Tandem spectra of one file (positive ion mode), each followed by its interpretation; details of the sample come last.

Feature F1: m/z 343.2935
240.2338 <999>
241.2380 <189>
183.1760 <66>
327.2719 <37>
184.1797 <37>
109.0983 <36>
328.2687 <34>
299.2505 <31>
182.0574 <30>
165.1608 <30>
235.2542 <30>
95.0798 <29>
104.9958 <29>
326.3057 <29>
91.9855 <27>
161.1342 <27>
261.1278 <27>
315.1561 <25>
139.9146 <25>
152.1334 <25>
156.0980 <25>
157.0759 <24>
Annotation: The ion is C19H39N2O3+. Class: Carboxylic acids and derivatives. (p = 1.00). Retention 5.6 min.
Fragment ions: m/z 240.2338 C15H30NO+ (C4H9NO2 lost); m/z 183.1760 C12H23O+ (C7H16N2O2 lost)

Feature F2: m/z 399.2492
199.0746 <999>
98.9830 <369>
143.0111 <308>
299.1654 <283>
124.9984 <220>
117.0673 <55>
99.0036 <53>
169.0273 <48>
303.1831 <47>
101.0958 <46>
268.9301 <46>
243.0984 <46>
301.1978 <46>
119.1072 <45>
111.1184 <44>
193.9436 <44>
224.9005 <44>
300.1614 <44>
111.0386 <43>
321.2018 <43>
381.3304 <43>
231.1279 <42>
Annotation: [M+H]+ of C18H39O7P. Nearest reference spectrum Tri(butoxyethyl)phosphate, CCCCOCCOP(=O)(OCCOCCCC)OCCOCCCC; the fit is partial, so an isomer is as likely. Belongs to Organic acids and derivatives > Organic phosphoric acids and derivatives. Retention 7.5 min.
Fragment ions: m/z 243.0984 C8H20O6P+ (C10H20O lost); m/z 124.9984 C2H6O4P+

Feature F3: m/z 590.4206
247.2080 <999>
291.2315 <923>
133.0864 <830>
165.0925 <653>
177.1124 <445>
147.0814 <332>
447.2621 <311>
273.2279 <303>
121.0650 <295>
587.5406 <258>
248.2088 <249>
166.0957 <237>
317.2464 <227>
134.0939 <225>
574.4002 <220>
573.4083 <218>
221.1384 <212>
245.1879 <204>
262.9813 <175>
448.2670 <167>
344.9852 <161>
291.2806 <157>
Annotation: The ion is C31H60NO9+. Class: Benzene and substituted derivatives. (p = 1.00). Retention 7.8 min.
Fragment ions: m/z 574.4002 C30H56NO9+ (CH4 lost); m/z 447.2621 C22H39O9+ (C9H21N lost); m/z 317.2464 C21H33O2+; m/z 291.2315 C19H31O2+; m/z 247.2080 C17H27O+; m/z 245.1879 C17H25O+; m/z 165.0925 C10H13O2+; m/z 147.0814 C10H11O+; m/z 121.0650 C8H9O+

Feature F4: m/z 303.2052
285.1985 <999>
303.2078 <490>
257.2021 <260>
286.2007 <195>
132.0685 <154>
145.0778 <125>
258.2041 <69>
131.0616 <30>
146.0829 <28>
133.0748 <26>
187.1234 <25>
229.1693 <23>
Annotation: Likely formula C18H26N2O2 ([M+H]+, ion C18H27N2O2+). (p = 1.00). Retention 4.3 min.
Fragment ions: m/z 303.2078 C18H27N2O2+ (precursor); m/z 285.1985 C18H25N2O+ (H2O lost); m/z 257.2021 C17H25N2+ (CH2O2 lost); m/z 145.0778 C9H9N2+ (C9H18O2 lost)
Candidates for C18H26N2O2 [M+H]+, with the chance of each: O=C(O)CCCCCCCCCCc1nc2ccccc2[nH]1 (in silico), p=22%; other, p=78%

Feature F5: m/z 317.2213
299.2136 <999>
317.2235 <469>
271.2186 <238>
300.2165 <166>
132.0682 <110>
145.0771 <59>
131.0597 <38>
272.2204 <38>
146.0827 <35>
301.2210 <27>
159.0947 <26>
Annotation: Likely formula C19H28N2O2 ([M+H]+, ion C19H29N2O2+). (p = 0.99). Retention 4.6 min.
Fragment ions: m/z 317.2235 C19H29N2O2+ (precursor); m/z 299.2136 C19H27N2O+ (H2O lost); m/z 271.2186 C18H27N2+ (CH2O2 lost); m/z 145.0771 C9H9N2+ (C10H20O2 lost)
Candidates for C19H28N2O2 [M+H]+, with the chance of each: O=C(O)CCCCCCCCCCCc1nc2ccccc2[nH]1 (in silico), p=22%; other, p=78%

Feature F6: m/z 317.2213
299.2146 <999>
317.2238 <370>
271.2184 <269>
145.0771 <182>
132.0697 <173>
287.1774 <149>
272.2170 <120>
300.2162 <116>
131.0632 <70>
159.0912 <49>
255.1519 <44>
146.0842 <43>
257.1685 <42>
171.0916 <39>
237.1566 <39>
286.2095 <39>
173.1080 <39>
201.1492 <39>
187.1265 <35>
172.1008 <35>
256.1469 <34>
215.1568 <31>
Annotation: Likely formula C19H28N2O2 ([M+H]+, ion C19H29N2O2+). (p = 0.95). Retention 4.6 min.
Fragment ions: m/z 317.2238 C19H29N2O2+ (precursor); m/z 299.2146 C19H27N2O+ (H2O lost); m/z 287.1774 C17H23N2O2+ (C2H6 lost); m/z 271.2184 C18H27N2+ (CH2O2 lost); m/z 255.1519 C16H19N2O+ (C3H10O lost); m/z 159.0912 C10H11N2+ (C9H18O2 lost); m/z 145.0771 C9H9N2+ (C10H20O2 lost)
Candidates for C19H28N2O2 [M+H]+, with the chance of each: O=C(O)CCCCCCCCCCCc1nc2ccccc2[nH]1 (in silico), p=22%; other, p=78%

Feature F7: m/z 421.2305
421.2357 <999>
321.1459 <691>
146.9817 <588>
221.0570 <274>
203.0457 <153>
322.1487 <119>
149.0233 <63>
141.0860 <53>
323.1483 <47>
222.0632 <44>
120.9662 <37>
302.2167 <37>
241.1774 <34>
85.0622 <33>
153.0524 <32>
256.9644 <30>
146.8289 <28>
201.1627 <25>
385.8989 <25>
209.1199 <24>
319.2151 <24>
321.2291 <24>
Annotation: The ion is C18H39NaO7P+. Class: Organic phosphoric acids and derivatives. (p = 1.00). Retention 7.5 min.
Fragment ions: m/z 421.2357 C18H39NaO7P+ (precursor); m/z 321.1459 C12H27NaO6P+ (C6H12O lost); m/z 146.9817 C2H5NaO4P+

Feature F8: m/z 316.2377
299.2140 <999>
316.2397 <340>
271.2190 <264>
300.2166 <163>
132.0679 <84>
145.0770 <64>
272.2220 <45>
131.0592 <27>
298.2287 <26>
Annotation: Likely formula C19H29N3O ([M+H]+, ion C19H30N3O+). (p = 0.98). Retention 4.2 min.
Fragment ions: m/z 316.2397 C19H30N3O+ (precursor); m/z 299.2140 C19H27N2O+ (NH3 lost); m/z 271.2190 C18H27N2+ (CH3NO lost); m/z 145.0770 C9H9N2+ (C10H21NO lost)
Candidates for C19H29N3O [M+H]+, with the chance of each: NC(=O)CCCCCCCCCCCc1nc2ccccc2[nH]1 (in silico), p=21%; other, p=79%

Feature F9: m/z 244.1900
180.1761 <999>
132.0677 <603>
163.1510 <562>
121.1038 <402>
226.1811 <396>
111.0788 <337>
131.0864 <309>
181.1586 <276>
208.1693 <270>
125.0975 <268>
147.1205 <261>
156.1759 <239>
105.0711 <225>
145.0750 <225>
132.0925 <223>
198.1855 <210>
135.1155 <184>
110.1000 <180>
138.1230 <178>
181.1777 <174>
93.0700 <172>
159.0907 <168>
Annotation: The ion is C13H26NO3+. (p = 0.94). Retention 5.1 min.
Fragment ions: m/z 226.1811 C13H24NO2+ (H2O lost); m/z 208.1693 C13H22NO+ (2 H2O lost); m/z 198.1855 C12H24NO+ (CH2O2 lost); m/z 181.1586 C12H21O+ (CH5NO2 lost); m/z 180.1761 C12H22N+ (CH2O2 + H2O lost); m/z 156.1759 C10H22N+ (C3H4O3 lost); m/z 135.1155 C10H15+ (C3H11NO3 lost); m/z 131.0864 C10H11+ (C3H15NO3 lost); m/z 125.0975 C8H13O+ (C5H13NO2 lost); m/z 111.0788 C7H11O+ (C6H15NO2 lost); m/z 105.0711 C8H9+ (C5H17NO3 lost); m/z 93.0700 C7H9+ (C6H17NO3 lost)

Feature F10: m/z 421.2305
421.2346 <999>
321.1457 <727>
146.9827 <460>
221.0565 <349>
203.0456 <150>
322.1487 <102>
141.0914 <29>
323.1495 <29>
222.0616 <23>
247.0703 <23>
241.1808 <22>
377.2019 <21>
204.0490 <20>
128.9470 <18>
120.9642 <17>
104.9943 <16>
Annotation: The ion is C18H39NaO7P+. Class: Organic phosphoric acids and derivatives. (p = 1.00). Retention 7.5 min.
Fragment ions: m/z 421.2346 C18H39NaO7P+ (precursor); m/z 321.1457 C12H27NaO6P+ (C6H12O lost); m/z 141.0914 C8H13O2+

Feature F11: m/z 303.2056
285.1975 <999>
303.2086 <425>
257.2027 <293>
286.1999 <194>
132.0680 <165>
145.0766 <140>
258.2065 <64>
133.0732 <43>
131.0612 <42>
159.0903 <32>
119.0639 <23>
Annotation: Likely formula C18H26N2O2 ([M+H]+, ion C18H27N2O2+). (p = 1.00). Retention 4.3 min.
Fragment ions: m/z 303.2086 C18H27N2O2+ (precursor); m/z 285.1975 C18H25N2O+ (H2O lost); m/z 257.2027 C17H25N2+ (CH2O2 lost); m/z 145.0766 C9H9N2+ (C9H18O2 lost); m/z 131.0612 C8H7N2+ (C10H20O2 lost)
Candidates for C18H26N2O2 [M+H]+, with the chance of each: O=C(O)CCCCCCCCCCc1nc2ccccc2[nH]1 (in silico), p=22%; other, p=78%

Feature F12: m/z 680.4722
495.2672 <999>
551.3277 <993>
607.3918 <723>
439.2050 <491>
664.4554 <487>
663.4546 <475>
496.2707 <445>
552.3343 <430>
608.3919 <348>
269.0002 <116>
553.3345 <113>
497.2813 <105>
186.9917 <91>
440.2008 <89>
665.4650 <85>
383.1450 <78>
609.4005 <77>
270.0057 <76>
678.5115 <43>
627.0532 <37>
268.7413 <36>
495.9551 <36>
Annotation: The ion is C42H67NO4P+. Class: Organic phosphoric acids and derivatives. (p = 0.94). Retention 9.6 min.
Fragment ions: m/z 664.4554 C41H63NO4P+ (CH4 lost); m/z 663.4546 C42H64O4P+ (NH3 lost); m/z 609.4005 C38H58O4P+ (C4H9N lost); m/z 608.3919 C37H55NO4P+ (C5H12 lost); m/z 607.3918 C38H56O4P+ (C4H11N lost); m/z 551.3277 C34H48O4P+ (C8H19N lost); m/z 497.2813 C30H42O4P+ (C12H25N lost); m/z 495.2672 C30H40O4P+ (C12H27N lost); m/z 440.2008 C25H31NO4P+; m/z 439.2050 C26H32O4P+; m/z 383.1450 C22H24O4P+

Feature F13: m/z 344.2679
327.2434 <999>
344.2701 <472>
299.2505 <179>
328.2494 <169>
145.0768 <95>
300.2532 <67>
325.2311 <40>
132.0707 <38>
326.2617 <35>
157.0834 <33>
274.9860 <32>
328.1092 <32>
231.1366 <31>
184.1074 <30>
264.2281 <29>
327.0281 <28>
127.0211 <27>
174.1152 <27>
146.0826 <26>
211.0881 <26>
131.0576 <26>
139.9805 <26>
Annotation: Ion C21H34N3O+; neutral C21H33N3O, RDBE 7; structure open. Retention 4.7 min.
Fragment ions: m/z 344.2701 C21H34N3O+ (precursor); m/z 327.2434 C21H31N2O+ (NH3 lost); m/z 299.2505 C20H31N2+ (CH3NO lost); m/z 145.0768 C9H9N2+ (C12H25NO lost)

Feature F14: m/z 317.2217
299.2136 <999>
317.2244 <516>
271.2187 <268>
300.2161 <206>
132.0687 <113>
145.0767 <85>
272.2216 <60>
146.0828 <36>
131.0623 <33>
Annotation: Likely formula C19H28N2O2 ([M+H]+, ion C19H29N2O2+). (p = 0.99). Retention 4.6 min.
Fragment ions: m/z 317.2244 C19H29N2O2+ (precursor); m/z 299.2136 C19H27N2O+ (H2O lost); m/z 271.2187 C18H27N2+ (CH2O2 lost); m/z 145.0767 C9H9N2+ (C10H20O2 lost)
Candidates for C19H28N2O2 [M+H]+, with the chance of each: O=C(O)CCCCCCCCCCCc1nc2ccccc2[nH]1 (in silico), p=22%; other, p=78%

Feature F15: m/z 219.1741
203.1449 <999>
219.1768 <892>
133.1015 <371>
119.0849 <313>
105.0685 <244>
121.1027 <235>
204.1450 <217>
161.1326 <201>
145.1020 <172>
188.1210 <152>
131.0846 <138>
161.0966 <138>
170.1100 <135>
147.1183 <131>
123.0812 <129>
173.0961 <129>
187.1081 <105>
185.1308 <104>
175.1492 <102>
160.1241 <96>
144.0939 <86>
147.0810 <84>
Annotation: The ion is C15H23O+. Class: Benzene and substituted derivatives. (p = 1.00). Retention 4.4 min.
Fragment ions: m/z 203.1449 C14H19O+ (CH4 lost); m/z 185.1308 C14H17+ (CH6O lost); m/z 175.1492 C13H19+ (C2H4O lost); m/z 161.1326 C12H17+ (C3H6O lost); m/z 161.0966 C11H13O+ (C4H10 lost); m/z 147.1183 C11H15+ (C4H8O lost); m/z 147.0810 C10H11O+ (C5H12 lost); m/z 145.1020 C11H13+ (C4H10O lost); m/z 133.1015 C10H13+ (C5H10O lost); m/z 131.0846 C10H11+ (C5H12O lost); m/z 123.0812 C8H11O+ (C7H12 lost); m/z 121.1027 C9H13+ (C6H10O lost); m/z 119.0849 C9H11+ (C6H12O lost); m/z 105.0685 C8H9+ (C7H14O lost)

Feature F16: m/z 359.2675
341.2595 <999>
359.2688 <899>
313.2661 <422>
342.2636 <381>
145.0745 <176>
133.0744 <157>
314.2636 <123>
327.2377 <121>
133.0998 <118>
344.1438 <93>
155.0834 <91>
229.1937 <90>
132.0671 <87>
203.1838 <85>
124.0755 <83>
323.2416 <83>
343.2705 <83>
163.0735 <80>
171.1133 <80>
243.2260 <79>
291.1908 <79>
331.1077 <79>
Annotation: Ion C22H35N2O2+; neutral C22H34N2O2, RDBE 7; structure open. Retention 5.4 min.
Fragment ions: m/z 359.2688 C22H35N2O2+ (precursor); m/z 341.2595 C22H33N2O+ (H2O lost); m/z 313.2661 C21H33N2+ (CH2O2 lost); m/z 171.1133 C8H15N2O2+ (C14H20 lost); m/z 163.0735 C10H11O2+ (C12H24N2 lost); m/z 155.0834 C7H11N2O2+; m/z 145.0745 C9H9N2+; m/z 133.0998 C10H13+; m/z 133.0744 C8H9N2+; m/z 124.0755 C7H10NO+

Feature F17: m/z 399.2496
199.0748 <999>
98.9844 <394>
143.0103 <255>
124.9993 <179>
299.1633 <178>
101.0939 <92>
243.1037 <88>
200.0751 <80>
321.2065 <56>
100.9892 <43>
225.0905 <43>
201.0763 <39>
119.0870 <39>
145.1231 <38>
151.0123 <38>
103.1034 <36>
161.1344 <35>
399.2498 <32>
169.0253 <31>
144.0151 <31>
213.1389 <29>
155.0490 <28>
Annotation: C18H39O7P, [M+H]+: Tri(butoxyethyl)phosphate or an isomer (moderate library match). CCCCOCCOP(=O)(OCCOCCCC)OCCOCCCC. Class: Organic acids and derivatives > Organic phosphoric acids and derivatives. Retention 7.5 min.
Fragment ions: m/z 399.2498 C18H40O7P+ (precursor); m/z 299.1633 C12H28O6P+ (C6H12O lost); m/z 225.0905 C8H18O5P+ (C10H22O2 lost); m/z 169.0253 C4H10O5P+; m/z 143.0103 C2H8O5P+; m/z 124.9993 C2H6O4P+

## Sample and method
Acquired on: impact
Extract: carbon solid-phase filter
Method: injection 20 uL
Material: sea surface water
Data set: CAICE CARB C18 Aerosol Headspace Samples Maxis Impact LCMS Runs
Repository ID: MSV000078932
